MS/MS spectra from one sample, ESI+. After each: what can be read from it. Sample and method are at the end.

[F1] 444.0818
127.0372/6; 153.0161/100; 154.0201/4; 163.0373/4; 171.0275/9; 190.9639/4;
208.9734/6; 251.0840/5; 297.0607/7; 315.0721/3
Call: Not annotated. Eluted at 2.3 min.

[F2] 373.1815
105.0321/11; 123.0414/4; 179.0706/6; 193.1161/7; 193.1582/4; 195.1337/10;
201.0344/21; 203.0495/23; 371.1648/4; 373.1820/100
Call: Likely formula C16H30O8 ([M+Na]+, ion C16H30NaO8+). Likely class: Fatty Acyls. Estimated probability 0.94. Eluted at 2.7 min.
Peak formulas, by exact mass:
  105.0321 = C7H5O+
  193.1161 = C10H18NaO2+
  193.1582 = C13H21O+
  201.0344 = C6H10NaO6+
  203.0495 = C6H12NaO6+
  373.1820 = C16H30NaO8+ precursor

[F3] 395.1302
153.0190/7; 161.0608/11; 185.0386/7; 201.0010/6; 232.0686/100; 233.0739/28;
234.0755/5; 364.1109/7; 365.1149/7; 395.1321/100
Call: Syringin, C17H24O9, [M+Na]+, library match (level 2). SMILES COc1cc(C=CCO)cc(OC)c1OC1OC(CO)C(O)C(O)C1O No standard was run, so an isomer is possible. Compound class: Organooxygen compounds. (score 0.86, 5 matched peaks). Eluted at 2.7 min.
Peak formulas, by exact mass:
  185.0386 = C6H10NaO5+
  365.1149 = C16H22NaO8+ loss of CH2O

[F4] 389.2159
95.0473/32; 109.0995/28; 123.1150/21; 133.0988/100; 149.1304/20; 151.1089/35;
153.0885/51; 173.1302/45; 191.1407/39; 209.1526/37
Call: Likely formula C19H32O8 ([M+H]+, ion C19H33O8+). Estimated probability 0.92. Eluted at 2.8 min.
Peak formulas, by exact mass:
  95.0473 = C6H7O+
  109.0995 = C8H13+
  123.1150 = C9H15+
  133.0988 = C10H13+
  149.1304 = C11H17+
  151.1089 = C10H15O+
  153.0885 = C9H13O2+
  173.1302 = C13H17+
  191.1407 = C13H19O+
  209.1526 = C13H21O2+

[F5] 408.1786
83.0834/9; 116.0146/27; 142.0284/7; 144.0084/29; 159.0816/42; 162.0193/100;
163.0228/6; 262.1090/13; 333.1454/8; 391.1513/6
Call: Likely formula C16H29N3O7S ([M+H]+, ion C16H30N3O7S+). Likely class: Carboxylic acids and derivatives. Estimated probability 0.96. Eluted at 3.0 min.
Chance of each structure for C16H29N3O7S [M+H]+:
  CCCC(CCO)SCC(NC(=O)CCC(N)C(=O)O)C(=O)NCC(=O)O, p=0.30
  something else, p=0.70
Peak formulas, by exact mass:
  83.0834 = C6H11+
  116.0146 = C4H6NOS+
  144.0084 = C5H6NO2S+
  159.0816 = C8H15OS+
  162.0193 = C5H8NO3S+
  262.1090 = C11H20NO4S+
  333.1454 = C14H25N2O5S+ loss of C2H5NO2
  391.1513 = C16H27N2O7S+ loss of NH3

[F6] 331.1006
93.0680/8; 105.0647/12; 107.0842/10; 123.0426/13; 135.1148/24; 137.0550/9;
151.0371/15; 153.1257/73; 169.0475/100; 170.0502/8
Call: Likely formula C14H18O9 ([M+H]+, ion C14H19O9+). Likely class: Organooxygen compounds. Estimated probability 0.93. Eluted at 3.0 min.
Chance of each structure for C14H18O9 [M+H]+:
  Phloracetophenone 4'-O-glucoside, CC(=O)c1c(O)cc(OC2OC(CO)C(O)C(O)C2O)cc1O, p=0.08
  Myrciaphenone A, CC(=O)c1c(O)cc(O)cc1OC1OC(CO)C(O)C(O)C1O, p=0.06
  something else, p=0.86
Peak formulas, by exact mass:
  93.0680 = C7H9+
  107.0842 = C8H11+
  123.0426 = C7H7O2+
  135.1148 = C10H15+
  151.0371 = C8H7O3+
  153.1257 = C10H17O+
  169.0475 = C8H9O4+

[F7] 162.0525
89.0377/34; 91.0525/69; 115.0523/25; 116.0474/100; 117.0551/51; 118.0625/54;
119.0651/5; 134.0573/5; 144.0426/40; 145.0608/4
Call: Composition C9H8NO2+; not identified further. Likely class: Indoles and derivatives. Estimated probability 1.00. Eluted at 3.0 min.
Peak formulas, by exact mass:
  89.0377 = C7H5+ loss of C2H3NO2
  91.0525 = C7H7+ loss of C2HNO2
  116.0474 = C8H6N+ loss of CH2O2
  118.0625 = C8H8N+ loss of CO2
  134.0573 = C8H8NO+ loss of CO
  144.0426 = C9H6NO+ loss of H2O

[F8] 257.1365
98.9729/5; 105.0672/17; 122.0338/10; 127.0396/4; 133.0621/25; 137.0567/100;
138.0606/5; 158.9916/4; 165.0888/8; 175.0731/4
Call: Likely formula C13H20O5 ([M+H]+, ion C13H21O5+). Estimated probability 0.98. Eluted at 3.1 min.
Chance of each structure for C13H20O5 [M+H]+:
  2-[4-(3-Hydroxypropyl)-2-methoxyphenoxy]-1,3-propanediol, COc1cc(CCCO)ccc1OC(CO)CO, p=0.50
  something else, p=0.50
Peak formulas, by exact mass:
  105.0672 = C8H9+
  133.0621 = C9H9O+
  137.0567 = C8H9O2+
  165.0888 = C10H13O2+ loss of C3H8O3

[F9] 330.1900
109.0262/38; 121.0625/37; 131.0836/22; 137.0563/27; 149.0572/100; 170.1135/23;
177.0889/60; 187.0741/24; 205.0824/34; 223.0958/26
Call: Likely formula C16H27NO6 ([M+H]+, ion C16H28NO6+). Estimated probability 0.92. Eluted at 3.5 min.
Peak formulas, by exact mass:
  109.0262 = C6H5O2+
  121.0625 = C8H9O+
  131.0836 = C10H11+
  149.0572 = C9H9O2+
  177.0889 = C11H13O2+

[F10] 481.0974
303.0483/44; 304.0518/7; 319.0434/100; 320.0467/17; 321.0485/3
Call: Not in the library, but it fragments like Isoquercitroside (O=c1c(OC2OC(C(O)CO)C(O)C2O)c(-c2ccc(O)c(O)c2)oc2cc(O)cc(O)c12) offset by +15.9949 = +O. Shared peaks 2, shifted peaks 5. Likely C21H20O13, observed as [M+H]+. Treat the relationship as a lead only. Eluted at 3.6 min.
Peak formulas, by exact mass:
  303.0483 = C15H11O7+
  319.0434 = C15H11O8+

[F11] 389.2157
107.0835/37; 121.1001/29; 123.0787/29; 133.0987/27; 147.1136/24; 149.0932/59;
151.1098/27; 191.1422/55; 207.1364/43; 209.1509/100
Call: Likely formula C19H32O8 ([M+H]+, ion C19H33O8+). Likely class: Fatty Acyls. Estimated probability 0.95. Eluted at 3.6 min.
Peak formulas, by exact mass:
  107.0835 = C8H11+
  121.1001 = C9H13+
  123.0787 = C8H11O+
  133.0987 = C10H13+
  147.1136 = C11H15+
  149.0932 = C10H13O+
  151.1098 = C10H15O+
  191.1422 = C13H19O+
  207.1364 = C13H19O2+
  209.1509 = C13H21O2+

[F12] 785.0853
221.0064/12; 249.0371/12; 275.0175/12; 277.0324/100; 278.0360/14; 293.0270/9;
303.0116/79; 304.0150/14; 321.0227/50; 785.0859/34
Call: Likely formula C34H24O22 ([M+H]+, ion C34H25O22+). Likely class: Tannins. Estimated probability 0.74. Eluted at 3.6 min.
Peak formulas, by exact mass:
  249.0371 = C12H9O6+
  275.0175 = C13H7O7+
  277.0324 = C13H9O7+
  293.0270 = C13H9O8+
  321.0227 = C14H9O9+

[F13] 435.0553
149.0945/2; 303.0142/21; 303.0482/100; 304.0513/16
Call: Composition C19H15O12+; not identified further. Estimated probability 0.90. Eluted at 3.7 min.
Chance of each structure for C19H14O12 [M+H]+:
  Ellagic acid 4-O-xylopyranoside, O=c1oc2c(O)c(OC3OCC(O)C(O)C3O)cc3c(=O)oc4c(O)c(O)cc1c4c23, p=0.22
  O=c1oc2c(O)c(OC3OC(CO)C(O)C3O)cc3c(=O)oc4c(O)c(O)cc1c4c23, p=0.06
  something else, p=0.72
Peak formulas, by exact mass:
  303.0482 = C15H11O7+

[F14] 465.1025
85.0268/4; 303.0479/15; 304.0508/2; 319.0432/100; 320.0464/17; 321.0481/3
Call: C21H20O12, seen as [M+H]+. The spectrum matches Myricitrin, C1(O)C(Oc2c(-c3cc(O)c(O)c(O)c3)oc3cc(O)cc(O)c3c2=O)OC(C)C(O)C1O (MSI level 2). A positional isomer or stereoisomer could give the same spectrum. Class: Flavonoids. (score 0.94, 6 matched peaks). Eluted at 3.8 min.
Peak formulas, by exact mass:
  85.0268 = C4H5O2+
  303.0479 = C15H11O7+
  319.0432 = C15H11O8+

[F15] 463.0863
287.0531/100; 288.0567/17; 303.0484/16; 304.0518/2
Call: Composition C21H19O12+; not identified further. Likely class: Flavonoids. Estimated probability 0.99. Eluted at 3.8 min.
Chance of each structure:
  O=C(O)C1OC(Oc2cc3c(O)cc(O)cc3[o+]c2-c2ccc(O)c(O)c2)C(O)C(O)C1O as [M]+, p=0.10
  O=C(O)C1OC(Oc2cc(O)c3cc(O)c(-c4ccc(O)c(O)c4)[o+]c3c2)C(O)C(O)C1O as [M]+, p=0.05
  Luteolin 7-glucuronide, O=C(O)C1OC(Oc2cc(O)c3c(=O)cc(-c4ccc(O)c(O)c4)oc3c2)C(O)C(O)C1O as [M+H]+, p=0.04
  something else, p=0.81
Peak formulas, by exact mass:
  287.0531 = C15H11O6+
  303.0484 = C15H11O7+

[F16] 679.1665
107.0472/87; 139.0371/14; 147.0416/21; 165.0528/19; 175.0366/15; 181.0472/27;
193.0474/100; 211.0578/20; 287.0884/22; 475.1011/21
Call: Unknown. Eluted at 3.8 min.

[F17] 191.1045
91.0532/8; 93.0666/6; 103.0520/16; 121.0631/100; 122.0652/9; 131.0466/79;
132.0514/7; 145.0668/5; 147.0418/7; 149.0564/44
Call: Composition C12H15O2+; not identified further. Estimated probability 0.99. Eluted at 3.9 min.
Peak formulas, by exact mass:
  91.0532 = C7H7+
  103.0520 = C8H7+ loss of C4H8O2
  121.0631 = C8H9O+ loss of C4H6O
  131.0466 = C9H7O+ loss of C3H8O
  147.0418 = C9H7O2+ loss of C3H8
  149.0564 = C9H9O2+ loss of C3H6

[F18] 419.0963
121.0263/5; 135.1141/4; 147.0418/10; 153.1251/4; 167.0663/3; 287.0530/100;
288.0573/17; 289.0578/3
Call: Composition C20H19O10+; not identified further. Likely class: Flavonoids. Estimated probability 0.99. Eluted at 4.0 min.
Peak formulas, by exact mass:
  121.0263 = C7H5O2+
  147.0418 = C9H7O2+
  287.0530 = C15H11O6+

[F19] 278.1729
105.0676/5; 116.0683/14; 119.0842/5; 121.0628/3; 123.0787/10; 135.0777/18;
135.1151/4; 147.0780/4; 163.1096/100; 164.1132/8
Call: Likely formula C16H23NO3 ([M+H]+, ion C16H24NO3+). Estimated probability 0.92. Eluted at 4.3 min.
Peak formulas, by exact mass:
  105.0676 = C8H9+
  116.0683 = C5H10NO2+
  119.0842 = C9H11+
  123.0787 = C8H11O+
  135.0777 = C9H11O+
  135.1151 = C10H15+
  163.1096 = C11H15O+

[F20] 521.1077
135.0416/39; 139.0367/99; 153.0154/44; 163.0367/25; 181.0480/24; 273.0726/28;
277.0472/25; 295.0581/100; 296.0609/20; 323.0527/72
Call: Likely formula C27H20O11 ([M+H]+, ion C27H21O11+). Estimated probability 0.96. Eluted at 4.3 min.
Chance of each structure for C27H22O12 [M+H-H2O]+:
  Lithospermic acid, O=C(C=Cc1ccc(O)c2c1C(C(=O)O)C(c1ccc(O)c(O)c1)O2)OC(Cc1ccc(O)c(O)c1)C(=O)O, p=0.09
  O=C(O)C=Cc1ccc(O)c2c1C(C(=O)OC(Cc1ccc(O)c(O)c1)C(=O)O)C(c1ccc(O)c(O)c1)O2, p=0.08
  something else, p=0.83
Peak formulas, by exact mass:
  135.0416 = C8H7O2+
  139.0367 = C7H7O3+
  153.0154 = C7H5O4+
  163.0367 = C9H7O3+
  181.0480 = C9H9O4+
  273.0726 = C15H13O5+
  277.0472 = C17H9O4+
  295.0581 = C17H11O5+
  323.0527 = C18H11O6+

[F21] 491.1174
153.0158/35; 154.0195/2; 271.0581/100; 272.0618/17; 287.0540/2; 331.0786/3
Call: Likely formula C23H22O12 ([M+H]+, ion C23H23O12+). Likely class: Flavonoids. Estimated probability 0.95. Eluted at 4.3 min.
Chance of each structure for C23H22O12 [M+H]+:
  O=C(COC1OC(CO)C(O)C(O)C1O)Oc1cc(O)c2c(=O)c(-c3ccc(O)cc3)coc2c1, p=0.07
  O=C(COC1OC(CO)C(O)C(O)C1O)Oc1cc(O)c2c(=O)cc(-c3ccc(O)cc3)oc2c1 (in silico), p=0.06
  something else, p=0.87
Peak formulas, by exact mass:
  153.0158 = C7H5O4+
  271.0581 = C15H11O5+

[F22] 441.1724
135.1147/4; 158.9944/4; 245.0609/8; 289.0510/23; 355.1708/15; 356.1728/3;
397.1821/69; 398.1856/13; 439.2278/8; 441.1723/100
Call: Likely formula C19H30O10 ([M+Na]+, ion C19H30NaO10+). Estimated probability 0.90. Eluted at 4.4 min.
Peak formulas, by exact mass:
  135.1147 = C10H15+
  397.1821 = C18H30NaO8+ loss of CO2
  441.1723 = C19H30NaO10+ precursor

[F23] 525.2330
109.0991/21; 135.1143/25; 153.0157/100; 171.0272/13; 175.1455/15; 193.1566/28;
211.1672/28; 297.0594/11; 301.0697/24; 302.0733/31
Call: Level 3: C26H36O11 | [M+H]+ | CC1=C(CCC(C)OC2OC(COC(=O)c3cc(O)c(O)c(O)c3)C(O)C(O)C2O)C(C)(C)CC(=O)C1 or isomer. Eluted at 4.4 min.
Peak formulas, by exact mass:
  109.0991 = C8H13+
  135.1143 = C10H15+
  153.0157 = C7H5O4+
  171.0272 = C7H7O5+
  175.1455 = C13H19+
  193.1566 = C13H21O+
  211.1672 = C13H23O2+
  297.0594 = C13H13O8+

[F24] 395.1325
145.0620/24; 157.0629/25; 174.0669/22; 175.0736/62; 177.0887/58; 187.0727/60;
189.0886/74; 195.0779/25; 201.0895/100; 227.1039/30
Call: Likely formula C19H22O9 ([M+H]+, ion C19H23O9+). Estimated probability 0.91. Eluted at 4.5 min.
Peak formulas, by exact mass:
  145.0620 = C10H9O+
  157.0629 = C11H9O+
  175.0736 = C11H11O2+
  177.0887 = C11H13O2+
  187.0727 = C12H11O2+
  189.0886 = C12H13O2+
  195.0779 = C14H11O+
  201.0895 = C13H13O2+
  227.1039 = C15H15O2+

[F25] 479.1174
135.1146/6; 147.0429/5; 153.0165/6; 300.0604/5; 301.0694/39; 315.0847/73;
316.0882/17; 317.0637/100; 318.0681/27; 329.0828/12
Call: Composition C22H23O12+; not identified further. Likely class: Flavonoids. Estimated probability 1.00. Eluted at 4.5 min.
Peak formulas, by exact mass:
  135.1146 = C10H15+
  147.0429 = C9H7O2+
  153.0165 = C7H5O4+
  301.0694 = C16H13O6+
  315.0847 = C17H15O6+
  317.0637 = C16H13O7+
  329.0828 = C14H17O9+

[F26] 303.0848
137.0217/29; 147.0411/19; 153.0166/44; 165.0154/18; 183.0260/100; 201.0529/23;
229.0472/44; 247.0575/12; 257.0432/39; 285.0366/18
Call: Likely formula C16H14O6 ([M+H]+, ion C16H15O6+). Estimated probability 0.77. Eluted at 4.5 min.
Chance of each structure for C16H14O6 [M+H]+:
  6-Methoxynaringenin, COc1c(O)cc2c(c1O)C(=O)CC(c1ccc(O)cc1)O2, p=0.15
  5,7-Dihydroxy-2-(2-hydroxyphenyl)-8-methoxychroman-4-one, COc1c(O)cc(O)c2c1OC(c1ccccc1O)CC2=O, p=0.04
  carthamidin-7-methyl ether, COc1cc2c(c(O)c1O)C(=O)CC(c1ccc(O)cc1)O2, p=0.04
  something else, p=0.77
Peak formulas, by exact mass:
  137.0217 = C7H5O3+
  147.0411 = C9H7O2+
  153.0166 = C7H5O4+
  165.0154 = C8H5O4+
  183.0260 = C8H7O5+
  201.0529 = C12H9O3+
  229.0472 = C13H9O4+ loss of C3H6O2
  247.0575 = C13H11O5+ loss of C3H4O
  257.0432 = C14H9O5+ loss of C2H6O

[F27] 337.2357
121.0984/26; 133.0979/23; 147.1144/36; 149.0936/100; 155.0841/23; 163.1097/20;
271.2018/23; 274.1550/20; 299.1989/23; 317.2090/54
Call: Composition C20H33O4+; not identified further. Estimated probability 0.94. Eluted at 4.6 min.
Peak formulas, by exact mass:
  121.0984 = C9H13+
  147.1144 = C11H15+
  149.0936 = C10H13O+
  155.0841 = C12H11+
  163.1097 = C11H15O+
  271.2018 = C19H27O+ loss of CH6O3

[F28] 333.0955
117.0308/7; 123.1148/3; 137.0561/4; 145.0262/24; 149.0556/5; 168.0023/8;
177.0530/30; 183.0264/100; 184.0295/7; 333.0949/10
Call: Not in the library, but it fragments like 2',3-Dihydroxy-4,4',6'-Trimethoxychalcone (COc1cc(O)c(C(=O)C=Cc2ccc(OC)c(O)c2)c(OC)c1) offset by +1.9793 = +O -CH2. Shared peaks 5, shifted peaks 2. Ion C17H17O7+, neutral C17H16O7. Treat the relationship as a lead only. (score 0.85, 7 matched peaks). Eluted at 4.6 min.
Peak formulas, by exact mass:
  117.0308 = C8H5O+
  145.0262 = C9H5O2+
  177.0530 = C10H9O3+
  183.0264 = C8H7O5+
  333.0949 = C17H17O7+ precursor

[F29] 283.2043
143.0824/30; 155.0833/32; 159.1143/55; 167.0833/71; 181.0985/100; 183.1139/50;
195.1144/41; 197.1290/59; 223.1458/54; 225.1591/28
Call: Tentative composition C20H27O+. Estimated probability 0.80. Eluted at 4.9 min.
Peak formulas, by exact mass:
  143.0824 = C11H11+
  155.0833 = C12H11+
  159.1143 = C12H15+
  167.0833 = C13H11+
  181.0985 = C14H13+
  183.1139 = C14H15+
  195.1144 = C15H15+ loss of C5H12O
  197.1290 = C15H17+ loss of C5H10O
  223.1458 = C17H19+ loss of C3H8O
  225.1591 = C17H21+ loss of C3H6O

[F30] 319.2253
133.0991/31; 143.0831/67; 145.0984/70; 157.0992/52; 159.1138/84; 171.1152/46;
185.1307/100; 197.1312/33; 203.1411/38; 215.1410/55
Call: Composition C20H31O3+; not identified further. Estimated probability 1.00. Eluted at 5.0 min.
Peak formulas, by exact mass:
  133.0991 = C10H13+
  143.0831 = C11H11+
  145.0984 = C11H13+
  157.0992 = C12H13+
  159.1138 = C12H15+
  171.1152 = C13H15+
  185.1307 = C14H17+
  203.1411 = C14H19O+
  215.1410 = C15H19O+

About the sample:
Source given for the study: food metagenome
MS platform: maXis
Preparation in this study: Food samples extracted following Global FoodOmics protocol; analysed by untargeted LC-MS/MS on a maXis qTOF instrument; injection volume and dilution vary.
Run details: material: Mediterranean Oregano Leaves; method: dilution 1x
Dataset: GFOP - subsets - Qemistree
